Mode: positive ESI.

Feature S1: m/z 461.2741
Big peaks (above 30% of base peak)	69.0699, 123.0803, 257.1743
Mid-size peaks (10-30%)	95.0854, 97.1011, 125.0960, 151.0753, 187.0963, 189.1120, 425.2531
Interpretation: C23H41O9+; most likely C23H40O9 as [M+H]+. No structure assigned. (p = 0.96). RT 358 s.
Fragment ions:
  69.0699: C5H9+
  95.0854: C7H11+
  97.1011: C7H13+
  123.0803: C8H11O+
  125.0960: C8H13O+
  151.0753: C9H11O2+
  187.0963: C9H15O4+
  189.1120: C9H17O4+
  257.1743: C14H25O4+
  425.2531: C23H37O7+ (loss of 2 H2O)

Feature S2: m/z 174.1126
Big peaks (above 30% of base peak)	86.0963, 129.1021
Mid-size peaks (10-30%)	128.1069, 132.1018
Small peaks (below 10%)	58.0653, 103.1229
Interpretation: C8H16NO3+; most likely C8H15NO3 as [M+H]+. No structure assigned. (p = 1.00). RT 244 s.
Candidates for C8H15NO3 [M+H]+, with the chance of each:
  N-acetyl-l-leucine, CC(=O)NC(CC(C)C)C(=O)O 0.46
  N-Acetyl-allo-isoleucine, CCC(C)C(NC(C)=O)C(=O)O 0.09
  N-acetyl-d-norleucine, CCCCC(NC(C)=O)C(=O)O 0.05
  other 0.40
Fragment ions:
  58.0653: C3H8N+
  86.0963: C5H12N+ (loss of C3H4O3)
  128.1069: C7H14NO+ (loss of CH2O2)
  132.1018: C6H14NO2+ (loss of C2H2O)

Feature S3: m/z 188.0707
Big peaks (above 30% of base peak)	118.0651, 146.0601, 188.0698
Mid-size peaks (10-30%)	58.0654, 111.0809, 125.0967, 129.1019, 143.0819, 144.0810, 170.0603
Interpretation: Ion formula C11H10NO2+; adduct and structure open. (p = 1.00). RT 257 s.
Fragment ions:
  118.0651: C8H8N+ (loss of C3H2O2)
  144.0810: C10H10N+ (loss of CO2)
  146.0601: C9H8NO+ (loss of C2H2O)
  170.0603: C11H8NO+ (loss of H2O)
  188.0698: C11H10NO2+ precursor

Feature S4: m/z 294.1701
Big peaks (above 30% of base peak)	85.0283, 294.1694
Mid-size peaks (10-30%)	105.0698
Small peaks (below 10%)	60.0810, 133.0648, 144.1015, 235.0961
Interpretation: Ion formula C16H24NO4+; adduct and structure open. (p = 1.00). RT 250 s.
Fragment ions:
  60.0810: C3H10N+
  85.0283: C4H5O2+
  105.0698: C8H9+
  235.0961: C13H15O4+ (loss of C3H9N)
  294.1694: C16H24NO4+ precursor

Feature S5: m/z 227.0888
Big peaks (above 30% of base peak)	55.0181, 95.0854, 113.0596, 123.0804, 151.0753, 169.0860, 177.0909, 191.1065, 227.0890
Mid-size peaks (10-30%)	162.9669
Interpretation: C9H16NaO5+; most likely C9H16O5 as [M+Na]+. No structure assigned. This ion alone may not settle the call. (p = 0.91). RT 232 s.
Fragment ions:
  55.0181: C3H3O+
  95.0854: C7H11+
  113.0596: C6H9O2+
  123.0804: C8H11O+
  151.0753: C9H11O2+ (loss of H5NaO3)
  169.0860: C9H13O3+ (loss of H3NaO2)
  227.0890: C9H16NaO5+ precursor

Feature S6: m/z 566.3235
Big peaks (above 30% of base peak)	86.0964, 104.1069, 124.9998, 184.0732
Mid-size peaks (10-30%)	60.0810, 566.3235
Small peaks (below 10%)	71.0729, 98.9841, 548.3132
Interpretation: Tentative composition C30H49NO7P+. (p = 0.51). RT 423 s.
Fragment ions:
  60.0810: C3H10N+
  86.0964: C5H12N+
  104.1069: C5H14NO+
  124.9998: C2H6O4P+
  184.0732: C5H15NO4P+
  548.3132: C30H47NO6P+ (loss of H2O)
  566.3235: C30H49NO7P+ precursor

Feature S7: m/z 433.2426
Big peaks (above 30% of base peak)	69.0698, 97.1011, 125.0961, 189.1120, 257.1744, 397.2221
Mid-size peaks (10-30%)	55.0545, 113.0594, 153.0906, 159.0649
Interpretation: C21H37O9+; most likely C21H36O9 as [M+H]+. No structure assigned. (p = 0.88). RT 344 s.
Fragment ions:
  55.0545: C4H7+
  69.0698: C5H9+
  97.1011: C7H13+
  113.0594: C6H9O2+
  125.0961: C8H13O+
  153.0906: C9H13O2+
  159.0649: C7H11O4+
  189.1120: C9H17O4+
  257.1744: C14H25O4+
  397.2221: C21H33O7+ (loss of 2 H2O)

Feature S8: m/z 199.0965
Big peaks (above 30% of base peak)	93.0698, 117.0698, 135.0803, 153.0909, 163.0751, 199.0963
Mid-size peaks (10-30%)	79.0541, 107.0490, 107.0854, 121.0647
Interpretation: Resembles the [M+H]+ spectrum of Alyxialactone (CC1C(O)CC2C(CO)C(=O)OCC12, m/z 201.1121); the precursor differs by -H2. So [M+H]+ of C10H14O4. The scaffold is a hypothesis. RT 195 s.
Fragment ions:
  79.0541: C6H7+
  93.0698: C7H9+
  107.0490: C7H7O+ (loss of C3H8O3)
  107.0854: C8H11+ (loss of C2H4O4)
  117.0698: C9H9+ (loss of CH6O4)
  121.0647: C8H9O+ (loss of C2H6O3)
  135.0803: C9H11O+ (loss of CH2O2 + H2O)
  153.0909: C9H13O2+ (loss of CH2O2)
  163.0751: C10H11O2+ (loss of 2 H2O)
  199.0963: C10H15O4+ precursor

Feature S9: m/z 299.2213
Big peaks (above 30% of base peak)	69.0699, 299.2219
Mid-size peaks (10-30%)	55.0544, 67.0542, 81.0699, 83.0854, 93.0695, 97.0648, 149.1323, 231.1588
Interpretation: Ion formula C17H31O4+; adduct and structure open. (p = 0.99). RT 393 s.
Candidates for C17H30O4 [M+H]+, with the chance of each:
  1,7-dioxacyclononadecane-8,19-dione, O=C1CCCCCCCCCCC(=O)OCCCCCO1 0.42
  3,3-dimethyl-1,5-dioxacycloheptadecane-6,17-dione, CC1(C)COC(=O)CCCCCCCCCCC(=O)OC1 0.12
  2,3-dimethyl-1,5-dioxacycloheptadecane-6,17-dione, CC1COC(=O)CCCCCCCCCCC(=O)OC1C 0.05
  other 0.41
Fragment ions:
  55.0544: C4H7+
  67.0542: C5H7+
  69.0699: C5H9+
  81.0699: C6H9+
  83.0854: C6H11+
  93.0695: C7H9+
  97.0648: C6H9O+
  149.1323: C11H17+
  231.1588: C12H23O4+ (loss of C5H8)
  299.2219: C17H31O4+ precursor

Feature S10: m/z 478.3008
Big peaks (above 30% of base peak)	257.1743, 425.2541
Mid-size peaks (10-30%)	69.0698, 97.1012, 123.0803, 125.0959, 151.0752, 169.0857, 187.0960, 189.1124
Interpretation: C23H44NO9+; most likely C23H40O9 as [M+NH4]+. No structure assigned. (p = 0.99). RT 358 s.
Fragment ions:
  69.0698: C5H9+
  97.1012: C7H13+
  123.0803: C8H11O+
  125.0959: C8H13O+
  151.0752: C9H11O2+
  169.0857: C9H13O3+
  187.0960: C9H15O4+
  189.1124: C9H17O4+
  257.1743: C14H25O4+
  425.2541: C23H37O7+ (loss of 2 H2O + NH3)

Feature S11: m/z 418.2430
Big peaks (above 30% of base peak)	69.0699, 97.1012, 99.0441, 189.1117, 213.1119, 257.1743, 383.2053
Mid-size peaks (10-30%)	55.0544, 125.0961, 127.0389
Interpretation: C20H36NO8+; most likely C20H32O8 as [M+NH4]+. No structure assigned. (p = 0.98). RT 366 s.
Fragment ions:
  55.0544: C4H7+
  69.0699: C5H9+
  97.1012: C7H13+
  99.0441: C5H7O2+
  125.0961: C8H13O+
  127.0389: C6H7O3+
  189.1117: C9H17O4+
  213.1119: C11H17O4+
  257.1743: C14H25O4+
  383.2053: C20H31O7+ (loss of H2O + NH3)

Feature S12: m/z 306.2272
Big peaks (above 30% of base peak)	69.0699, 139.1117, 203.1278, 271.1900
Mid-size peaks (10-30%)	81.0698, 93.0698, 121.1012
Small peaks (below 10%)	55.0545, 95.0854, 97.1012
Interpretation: C15H32NO5+; most likely C15H28O5 as [M+NH4]+. No structure assigned. (p = 1.00). RT 356 s.
Candidates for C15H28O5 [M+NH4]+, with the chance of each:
  neopentyl glycol sebacate, CC(C)(CO)COC(=O)CCCCCCCCC(=O)O 0.44
  other 0.56
Fragment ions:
  55.0545: C4H7+
  69.0699: C5H9+
  81.0698: C6H9+
  93.0698: C7H9+
  95.0854: C7H11+
  97.1012: C7H13+
  121.1012: C9H13+
  139.1117: C9H15O+
  203.1278: C10H19O4+
  271.1900: C15H27O4+ (loss of H2O + NH3)

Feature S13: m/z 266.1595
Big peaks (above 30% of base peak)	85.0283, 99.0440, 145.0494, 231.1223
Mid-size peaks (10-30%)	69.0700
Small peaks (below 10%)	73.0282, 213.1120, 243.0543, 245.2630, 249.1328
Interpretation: C11H24NO6+; most likely C11H20O6 as [M+NH4]+. No structure assigned. (p = 0.98). RT 236 s.
Fragment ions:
  69.0700: C5H9+
  73.0282: C3H5O2+
  85.0283: C4H5O2+
  99.0440: C5H7O2+
  145.0494: C6H9O4+
  213.1120: C11H17O4+ (loss of 2 H2O + NH3)
  231.1223: C11H19O5+ (loss of H2O + NH3)
  249.1328: C11H21O6+ (loss of NH3)

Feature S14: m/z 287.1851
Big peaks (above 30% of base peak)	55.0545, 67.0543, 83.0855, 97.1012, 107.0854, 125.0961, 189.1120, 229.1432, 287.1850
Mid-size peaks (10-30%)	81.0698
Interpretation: Tentative composition C15H27O5+. (p = 0.76). RT 321 s.
Fragment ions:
  55.0545: C4H7+
  67.0543: C5H7+
  81.0698: C6H9+
  83.0855: C6H11+
  97.1012: C7H13+
  107.0854: C8H11+
  125.0961: C8H13O+
  189.1120: C9H17O4+ (loss of C6H10O)
  229.1432: C12H21O4+ (loss of C3H6O)
  287.1850: C15H27O5+ precursor

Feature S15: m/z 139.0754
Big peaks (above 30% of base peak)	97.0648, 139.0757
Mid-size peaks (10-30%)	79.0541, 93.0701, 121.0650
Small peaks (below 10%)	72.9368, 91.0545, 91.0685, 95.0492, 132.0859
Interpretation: Ion formula C8H11O2+; adduct and structure open. (p = 1.00). RT 193 s.
Fragment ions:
  79.0541: C6H7+ (loss of C2H4O2)
  91.0545: C7H7+ (loss of CH4O2)
  93.0701: C7H9+ (loss of CH2O2)
  95.0492: C6H7O+ (loss of C2H4O)
  97.0648: C6H9O+ (loss of C2H2O)
  121.0650: C8H9O+ (loss of H2O)
  139.0757: C8H11O2+ precursor

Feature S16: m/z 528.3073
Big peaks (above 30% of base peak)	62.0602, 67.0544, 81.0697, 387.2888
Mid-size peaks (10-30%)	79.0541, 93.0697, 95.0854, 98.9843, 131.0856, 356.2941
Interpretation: Ion formula C27H47NO7P+; adduct and structure open. (p = 1.00). RT 448 s.
Fragment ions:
  62.0602: C2H8NO+
  67.0544: C5H7+
  79.0541: C6H7+
  81.0697: C6H9+
  93.0697: C7H9+
  95.0854: C7H11+
  98.9843: H4O4P+
  131.0856: C10H11+
  356.2941: C24H38NO+
  387.2888: C25H39O3+

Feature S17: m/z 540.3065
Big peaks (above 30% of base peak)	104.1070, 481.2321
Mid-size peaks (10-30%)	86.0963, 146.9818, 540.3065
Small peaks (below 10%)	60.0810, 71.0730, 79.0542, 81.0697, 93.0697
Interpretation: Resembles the [M+Na]+ spectrum of LPC 18:1 (m/z 544.3374); the precursor differs by -H4. That gives C26H48NO7P ([M+Na]+). Reads as four fewer hydrogens (two more double bonds or rings). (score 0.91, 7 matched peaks). RT 425 s.
Fragment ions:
  79.0542: C6H7+
  81.0697: C6H9+
  86.0963: C5H12N+
  93.0697: C7H9+
  104.1070: C5H14NO+
  146.9818: C2H5NaO4P+
  481.2321: C23H39NaO7P+ (loss of C3H9N)
  540.3065: C26H48NNaO7P+ precursor

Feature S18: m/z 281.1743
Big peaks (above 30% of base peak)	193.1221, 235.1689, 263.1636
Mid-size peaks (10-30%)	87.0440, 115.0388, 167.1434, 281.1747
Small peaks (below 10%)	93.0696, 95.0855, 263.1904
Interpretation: C16H25O4+; most likely C16H24O4 as [M+H]+. No structure assigned. (p = 0.98). RT 425 s.
Candidates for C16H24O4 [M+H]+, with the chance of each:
  CCCCCc1oc(C(=O)CCCC(=O)O)c(C)c1C (in silico) 0.15
  other 0.85
Fragment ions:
  87.0440: C4H7O2+
  93.0696: C7H9+
  95.0855: C7H11+
  115.0388: C5H7O3+
  167.1434: C11H19O+
  193.1221: C12H17O2+ (loss of C4H8O2)
  235.1689: C15H23O2+ (loss of CH2O2)
  263.1636: C16H23O3+ (loss of H2O)
  281.1747: C16H25O4+ precursor

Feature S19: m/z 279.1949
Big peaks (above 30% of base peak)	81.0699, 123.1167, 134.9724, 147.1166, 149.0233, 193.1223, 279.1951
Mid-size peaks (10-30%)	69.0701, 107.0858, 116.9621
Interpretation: Ion formula C17H27O3+; adduct and structure open. (p = 0.99). RT 388 s.
Fragment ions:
  69.0701: C5H9+
  81.0699: C6H9+
  107.0858: C8H11+
  123.1167: C9H15+
  147.1166: C11H15+
  193.1223: C12H17O2+ (loss of C5H10O)
  279.1951: C17H27O3+ precursor

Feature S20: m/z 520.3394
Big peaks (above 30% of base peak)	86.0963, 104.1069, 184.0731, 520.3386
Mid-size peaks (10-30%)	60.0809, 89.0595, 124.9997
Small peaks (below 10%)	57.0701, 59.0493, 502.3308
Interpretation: C26H51NO7P+; most likely C26H50NO7P as [M+H]+. No structure assigned. (p = 0.96). RT 460 s.
Fragment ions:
  57.0701: C4H9+
  59.0493: C3H7O+
  60.0809: C3H10N+
  86.0963: C5H12N+
  104.1069: C5H14NO+
  124.9997: C2H6O4P+
  184.0731: C5H15NO4P+
  520.3386: C26H51NO7P+ precursor

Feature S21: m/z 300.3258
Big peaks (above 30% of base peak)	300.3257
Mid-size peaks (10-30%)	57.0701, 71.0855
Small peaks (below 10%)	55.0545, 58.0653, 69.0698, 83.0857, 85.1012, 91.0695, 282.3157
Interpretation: C19H42NO+; most likely C19H41NO as [M+H]+. No structure assigned. Class: Organonitrogen compounds. (p = 0.97). RT 470 s.
Candidates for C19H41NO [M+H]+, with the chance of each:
  N-nonadecylhydroxylamine, CCCCCCCCCCCCCCCCCCCNO 0.16
  other 0.84
Fragment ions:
  55.0545: C4H7+
  57.0701: C4H9+
  58.0653: C3H8N+
  69.0698: C5H9+
  71.0855: C5H11+
  83.0857: C6H11+
  85.1012: C6H13+
  282.3157: C19H40N+ (loss of H2O)
  300.3257: C19H42NO+ precursor

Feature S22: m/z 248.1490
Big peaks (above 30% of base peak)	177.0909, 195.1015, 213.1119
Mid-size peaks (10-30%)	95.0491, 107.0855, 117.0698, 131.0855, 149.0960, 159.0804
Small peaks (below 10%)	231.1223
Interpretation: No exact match. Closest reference: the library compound, NC(CCCCCC(=O)O)CCCCC(=O)O ([M+H]+ 246.1700), shifted by +1.9793 (+O -CH2). Ion C11H22NO5+, neutral C11H21NO5. The link is tentative. RT 219 s.
Fragment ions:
  95.0491: C6H7O+
  107.0855: C8H11+
  131.0855: C10H11+
  149.0960: C10H13O+ (loss of CH9NO4)
  159.0804: C11H11O+ (loss of H11NO4)
  177.0909: C11H13O2+ (loss of H9NO3)
  195.1015: C11H15O3+ (loss of 2 H2O + NH3)
  213.1119: C11H17O4+ (loss of H2O + NH3)
  231.1223: C11H19O5+ (loss of NH3)

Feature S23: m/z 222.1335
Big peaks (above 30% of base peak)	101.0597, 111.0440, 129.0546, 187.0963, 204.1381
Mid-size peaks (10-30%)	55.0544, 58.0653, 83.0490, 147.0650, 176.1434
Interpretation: C9H20NO5+; most likely C9H16O5 as [M+NH4]+. No structure assigned. (p = 0.99). RT 228 s.
Fragment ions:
  55.0544: C4H7+
  83.0490: C5H7O+
  101.0597: C5H9O2+
  111.0440: C6H7O2+
  129.0546: C6H9O3+ (loss of C3H11NO2)
  147.0650: C6H11O4+ (loss of C3H9NO)
  187.0963: C9H15O4+ (loss of H2O + NH3)

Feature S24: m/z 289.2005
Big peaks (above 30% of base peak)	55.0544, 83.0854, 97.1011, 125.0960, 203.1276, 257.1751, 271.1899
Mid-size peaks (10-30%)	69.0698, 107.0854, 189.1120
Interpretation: C15H29O5+; most likely C15H28O5 as [M+H]+. No structure assigned. (p = 0.97). RT 388 s.
Candidates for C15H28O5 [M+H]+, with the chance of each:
  COC(=O)CCCCCCCC(=O)OCC(C)(C)CO (in silico) 0.11
  other 0.89
Fragment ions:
  55.0544: C4H7+
  69.0698: C5H9+
  83.0854: C6H11+
  97.1011: C7H13+
  107.0854: C8H11+
  125.0960: C8H13O+
  189.1120: C9H17O4+
  203.1276: C10H19O4+ (loss of C5H10O)
  257.1751: C14H25O4+ (loss of CH4O)
  271.1899: C15H27O4+ (loss of H2O)

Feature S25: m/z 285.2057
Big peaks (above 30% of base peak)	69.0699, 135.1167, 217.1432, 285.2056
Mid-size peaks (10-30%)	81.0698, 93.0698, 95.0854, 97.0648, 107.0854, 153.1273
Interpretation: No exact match. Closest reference: FA 14:1 ([M+H]+ 227.2006), shifted by +58.0055 (+C2H2O2). So [M+H]+ of C16H28O4. The scaffold is a hypothesis. RT 374 s.
Fragment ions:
  69.0699: C5H9+
  81.0698: C6H9+
  93.0698: C7H9+
  95.0854: C7H11+
  97.0648: C6H9O+
  107.0854: C8H11+
  135.1167: C10H15+
  153.1273: C10H17O+
  285.2056: C16H29O4+ precursor

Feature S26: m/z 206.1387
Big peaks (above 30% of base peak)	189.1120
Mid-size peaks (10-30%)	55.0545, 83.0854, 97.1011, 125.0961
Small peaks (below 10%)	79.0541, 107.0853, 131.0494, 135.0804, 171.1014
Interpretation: C9H20NO4+; most likely C9H16O4 as [M+NH4]+. No structure assigned. (p = 0.96). RT 274 s.
Candidates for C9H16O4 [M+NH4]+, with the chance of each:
  Azelaic acid, O=C(O)CCCCCCCC(=O)O 0.28
  other 0.72
Fragment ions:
  55.0545: C4H7+
  79.0541: C6H7+
  83.0854: C6H11+
  97.1011: C7H13+
  107.0853: C8H11+ (loss of CH9NO4)
  125.0961: C8H13O+ (loss of CH7NO3)
  135.0804: C9H11O+ (loss of H9NO3)
  171.1014: C9H15O3+ (loss of H2O + NH3)
  189.1120: C9H17O4+ (loss of NH3)

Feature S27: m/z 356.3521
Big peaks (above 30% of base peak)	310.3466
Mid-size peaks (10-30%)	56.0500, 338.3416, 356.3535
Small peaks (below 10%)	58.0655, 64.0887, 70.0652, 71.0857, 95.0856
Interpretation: C22H46NO2+; most likely C22H45NO2 as [M+H]+. No structure assigned. (p = 0.98). RT 520 s.
Candidates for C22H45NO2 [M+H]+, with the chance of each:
  2-aminodocosanoic acid, CCCCCCCCCCCCCCCCCCCCC(N)C(=O)O 0.24
  other 0.76
Fragment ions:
  56.0500: C3H6N+
  58.0655: C3H8N+
  70.0652: C4H8N+
  71.0857: C5H11+
  95.0856: C7H11+
  310.3466: C21H44N+ (loss of CH2O2)
  338.3416: C22H44NO+ (loss of H2O)
  356.3535: C22H46NO2+ precursor

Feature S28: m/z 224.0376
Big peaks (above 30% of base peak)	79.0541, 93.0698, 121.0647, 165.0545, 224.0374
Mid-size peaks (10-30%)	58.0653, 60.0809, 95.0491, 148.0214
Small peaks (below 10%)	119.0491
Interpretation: Ion C10H10NO3S+; neutral C10H9NO3S, RDBE 7; structure open. RT 243 s.
Fragment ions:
  79.0541: C6H7+
  93.0698: C7H9+
  95.0491: C6H7O+
  119.0491: C8H7O+
  121.0647: C8H9O+
  148.0214: C8H6NS+ (loss of C2H4O3)
  165.0545: C9H9O3+ (loss of CHNS)
  224.0374: C10H10NO3S+ precursor

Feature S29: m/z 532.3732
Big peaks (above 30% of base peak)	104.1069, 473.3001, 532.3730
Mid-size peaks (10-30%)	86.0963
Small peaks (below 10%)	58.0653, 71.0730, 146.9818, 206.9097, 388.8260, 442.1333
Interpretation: C26H56NO6P, [M+Na]+: LPC O-18:0 or an isomer (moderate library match). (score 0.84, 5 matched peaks). RT 504 s.
Fragment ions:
  86.0963: C5H12N+
  104.1069: C5H14NO+
  146.9818: C2H5NaO4P+
  473.3001: C23H47NaO6P+ (loss of C3H9N)
  532.3730: C26H56NNaO6P+ precursor

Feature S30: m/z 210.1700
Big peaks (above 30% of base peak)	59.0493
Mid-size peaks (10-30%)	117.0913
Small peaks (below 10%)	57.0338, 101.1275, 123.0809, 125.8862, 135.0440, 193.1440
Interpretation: C9H24NO4+; most likely C9H20O4 as [M+NH4]+. No structure assigned. (p = 0.97). RT 239 s.
Candidates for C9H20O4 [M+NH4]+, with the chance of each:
  1-[2-(2-hydroxypropoxy)propoxy]propan-2-ol, CC(O)COCC(C)OCC(C)O 0.14
  3-[3-(3-hydroxypropoxy)propoxy]propan-1-ol, OCCCOCCCOCCCO 0.12
  2-[2-(2-hydroxypropoxy)propoxy]propan-1-ol, CC(O)COC(C)COC(C)CO 0.07
  other 0.67
Fragment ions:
  57.0338: C3H5O+
  59.0493: C3H7O+
  117.0913: C6H13O2+ (loss of C3H11NO2)
  193.1440: C9H21O4+ (loss of NH3)

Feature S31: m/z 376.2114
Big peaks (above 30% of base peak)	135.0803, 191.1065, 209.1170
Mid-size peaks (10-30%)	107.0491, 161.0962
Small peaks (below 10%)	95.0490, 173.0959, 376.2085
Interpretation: Level 2: Bisphenol A (2,3-dihydroxypropyl) glycidyl ether | C21H26O5 | [M+NH4]+ | CC(C)(c1ccc(OCC(O)CO)cc1)c1ccc(OCC2CO2)cc1. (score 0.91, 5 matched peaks). RT 363 s.
Fragment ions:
  135.0803: C9H11O+
  161.0962: C11H13O+
  173.0959: C12H13O+
  191.1065: C12H15O2+ (*C(C)(C)c1ccc(OCC2CO2)cc1)
  209.1170: C12H17O3+ (*C(C)(C)c1ccc(OCC(O)CO)cc1)
  376.2085: C21H30NO5+ precursor

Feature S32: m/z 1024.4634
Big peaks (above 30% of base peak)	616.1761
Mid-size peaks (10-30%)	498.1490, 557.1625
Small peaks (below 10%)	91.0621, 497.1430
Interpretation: Not annotated. RT 371 s.

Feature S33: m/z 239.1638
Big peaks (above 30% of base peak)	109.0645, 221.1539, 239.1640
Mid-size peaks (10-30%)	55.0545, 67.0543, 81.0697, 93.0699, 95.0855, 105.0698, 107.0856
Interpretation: Ion formula C14H23O3+; adduct and structure open. (p = 0.99). RT 338 s.
Fragment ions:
  55.0545: C4H7+
  67.0543: C5H7+
  81.0697: C6H9+
  93.0699: C7H9+
  95.0855: C7H11+
  105.0698: C8H9+
  107.0856: C8H11+
  109.0645: C7H9O+
  221.1539: C14H21O2+ (loss of H2O)
  239.1640: C14H23O3+ precursor

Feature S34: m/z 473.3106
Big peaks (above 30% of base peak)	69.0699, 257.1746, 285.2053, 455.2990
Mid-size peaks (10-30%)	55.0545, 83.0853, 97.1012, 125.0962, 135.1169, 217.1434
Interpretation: C25H45O8+; most likely C25H44O8 as [M+H]+. No structure assigned. (p = 0.98). RT 432 s.
Candidates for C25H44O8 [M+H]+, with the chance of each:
  CC(C)(COC(=O)CCCCCCCCCC(=O)O)COC(=O)CCCCCCCC(=O)O (in silico) 0.17
  other 0.83
Fragment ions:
  55.0545: C4H7+
  69.0699: C5H9+
  83.0853: C6H11+
  97.1012: C7H13+
  125.0962: C8H13O+
  135.1169: C10H15+
  217.1434: C11H21O4+
  257.1746: C14H25O4+
  285.2053: C16H29O4+
  455.2990: C25H43O7+ (loss of H2O)

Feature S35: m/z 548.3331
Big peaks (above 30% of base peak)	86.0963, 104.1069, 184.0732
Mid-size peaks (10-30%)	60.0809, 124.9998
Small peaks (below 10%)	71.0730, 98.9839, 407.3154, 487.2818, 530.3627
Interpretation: Ion formula C27H51NO8P+; adduct and structure open. Class: Glycerophospholipids. (p = 0.99). RT 478 s.
Fragment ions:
  60.0809: C3H10N+
  86.0963: C5H12N+
  98.9839: H4O4P+
  104.1069: C5H14NO+
  124.9998: C2H6O4P+
  184.0732: C5H15NO4P+
  407.3154: C25H43O4+
  487.2818: C25H44O7P+ (loss of C2H7NO)

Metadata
Sample origin: Mus musculus
Mass spectrometer: Q Exactive
Genotype: wild type
Extract: 70% methanol
Material: blood serum
Study: BAAT knockout mouse metabolome
